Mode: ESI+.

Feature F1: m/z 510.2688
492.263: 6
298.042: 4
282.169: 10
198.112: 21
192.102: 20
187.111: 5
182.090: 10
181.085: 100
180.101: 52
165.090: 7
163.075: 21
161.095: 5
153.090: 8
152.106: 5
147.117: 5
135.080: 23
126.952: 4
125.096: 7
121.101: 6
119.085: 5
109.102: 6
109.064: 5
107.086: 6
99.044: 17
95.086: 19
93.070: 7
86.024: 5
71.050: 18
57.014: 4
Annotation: The ion is C26H40NO9+. (p = 0.97). Elutes at 858 s.
Annotated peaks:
- 71.050 C4H7O+
- 86.024 C3H4NO2+
- 93.070 C7H9+
- 95.086 C7H11+
- 99.044 C5H7O2+
- 107.086 C8H11+
- 109.064 C7H9O+
- 109.102 C8H13+
- 121.101 C9H13+
- 125.096 C8H13O+
- 135.080 C9H11O+
- 147.117 C11H15+
- 163.075 C10H11O2+
- 181.085 C10H13O3+
- 187.111 C13H15O+
- 192.102 C11H14NO2+
- 198.112 C10H16NO3+

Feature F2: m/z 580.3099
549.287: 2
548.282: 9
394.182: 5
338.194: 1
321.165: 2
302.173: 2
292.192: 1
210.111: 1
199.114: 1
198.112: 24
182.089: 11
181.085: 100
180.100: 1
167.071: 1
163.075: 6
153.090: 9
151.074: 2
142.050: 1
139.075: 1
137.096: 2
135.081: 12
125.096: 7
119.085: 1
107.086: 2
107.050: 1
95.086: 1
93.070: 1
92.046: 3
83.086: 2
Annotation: No confident match or formula. Elutes at 860 s.

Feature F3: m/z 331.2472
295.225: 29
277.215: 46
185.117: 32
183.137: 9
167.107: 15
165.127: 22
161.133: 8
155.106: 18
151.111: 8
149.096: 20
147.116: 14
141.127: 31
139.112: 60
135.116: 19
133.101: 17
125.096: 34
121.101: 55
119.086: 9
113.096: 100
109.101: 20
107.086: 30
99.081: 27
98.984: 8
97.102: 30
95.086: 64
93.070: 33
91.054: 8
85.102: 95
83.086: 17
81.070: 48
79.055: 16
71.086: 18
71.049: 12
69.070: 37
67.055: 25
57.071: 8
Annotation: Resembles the [M+H]+ spectrum of FA 18:1;O2 (m/z 315.2530); the precursor differs by +O. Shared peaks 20, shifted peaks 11. Likely C18H34O5, observed as [M+H]+. The scaffold is a hypothesis. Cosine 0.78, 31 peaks. Elutes at 821 s.
Annotated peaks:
- 57.071 C4H9+
- 67.055 C5H7+
- 69.070 C5H9+
- 71.049 C4H7O+
- 71.086 C5H11+
- 79.055 C6H7+
- 81.070 C6H9+
- 83.086 C6H11+
- 85.102 C6H13+
- 91.054 C7H7+
- 93.070 C7H9+
- 95.086 C7H11+
- 97.102 C7H13+
- 99.081 C6H11O+
- 107.086 C8H11+
- 109.101 C8H13+
- 113.096 C7H13O+
- 119.086 C9H11+
- 121.101 C9H13+
- 125.096 C8H13O+
- 133.101 C10H13+
- 135.116 C10H15+
- 139.112 C9H15O+
- 147.116 C11H15+
- 149.096 C10H13O+
- 151.111 C10H15O+
- 161.133 C12H17+
- 167.107 C10H15O2+

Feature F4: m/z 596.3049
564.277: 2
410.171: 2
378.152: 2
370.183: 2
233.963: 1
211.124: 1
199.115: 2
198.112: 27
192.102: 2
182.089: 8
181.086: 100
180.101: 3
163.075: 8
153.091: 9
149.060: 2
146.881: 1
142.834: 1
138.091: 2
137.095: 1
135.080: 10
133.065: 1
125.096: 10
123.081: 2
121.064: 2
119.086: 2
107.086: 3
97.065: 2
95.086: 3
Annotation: No annotation. Elutes at 823 s.

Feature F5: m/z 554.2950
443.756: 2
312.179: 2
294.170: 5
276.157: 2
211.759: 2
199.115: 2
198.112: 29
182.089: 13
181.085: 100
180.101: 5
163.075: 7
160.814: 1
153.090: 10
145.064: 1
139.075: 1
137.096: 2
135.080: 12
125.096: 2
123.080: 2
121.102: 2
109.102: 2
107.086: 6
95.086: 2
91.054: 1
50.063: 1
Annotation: Unassigned. Elutes at 826 s.

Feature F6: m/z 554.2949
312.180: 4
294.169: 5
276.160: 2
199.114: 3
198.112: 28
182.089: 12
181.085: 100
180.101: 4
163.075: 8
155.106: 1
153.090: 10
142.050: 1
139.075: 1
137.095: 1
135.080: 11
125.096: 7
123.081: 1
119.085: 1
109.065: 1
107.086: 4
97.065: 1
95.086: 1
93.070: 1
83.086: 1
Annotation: Unassigned. Elutes at 821 s.

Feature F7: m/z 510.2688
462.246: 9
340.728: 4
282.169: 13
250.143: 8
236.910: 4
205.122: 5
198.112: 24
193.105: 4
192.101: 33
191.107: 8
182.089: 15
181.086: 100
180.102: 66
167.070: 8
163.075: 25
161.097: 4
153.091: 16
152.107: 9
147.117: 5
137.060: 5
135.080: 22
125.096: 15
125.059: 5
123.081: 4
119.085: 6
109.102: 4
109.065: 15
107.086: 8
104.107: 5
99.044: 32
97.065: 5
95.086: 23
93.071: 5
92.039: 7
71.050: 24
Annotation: The ion is C26H40NO9+. (p = 0.97). Elutes at 859 s.
Annotated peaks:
- 71.050 C4H7O+
- 93.071 C7H9+
- 95.086 C7H11+
- 97.065 C6H9O+
- 99.044 C5H7O2+
- 104.107 C5H14NO+
- 107.086 C8H11+
- 109.065 C7H9O+
- 109.102 C8H13+
- 119.085 C9H11+
- 125.059 C7H9O2+
- 125.096 C8H13O+
- 135.080 C9H11O+
- 137.060 C8H9O2+
- 147.117 C11H15+
- 152.107 C9H14NO+
- 153.091 C9H13O2+
- 161.097 C11H13O+
- 163.075 C10H11O2+
- 180.102 C10H14NO2+
- 181.086 C10H13O3+
- 191.107 C12H15O2+
- 198.112 C10H16NO3+
- 205.122 C13H17O2+

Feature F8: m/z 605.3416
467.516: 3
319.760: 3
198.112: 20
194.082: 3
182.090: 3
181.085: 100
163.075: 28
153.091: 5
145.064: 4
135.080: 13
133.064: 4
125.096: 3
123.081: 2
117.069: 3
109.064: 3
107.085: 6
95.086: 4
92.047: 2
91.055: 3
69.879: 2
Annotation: No annotation. Elutes at 848 s.

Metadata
Mass spectrometer: Q Exactive
Preparation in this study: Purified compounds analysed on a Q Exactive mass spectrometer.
Sample: run type: standard; method: Q Exactive
Study: Theonella swinhoei standards
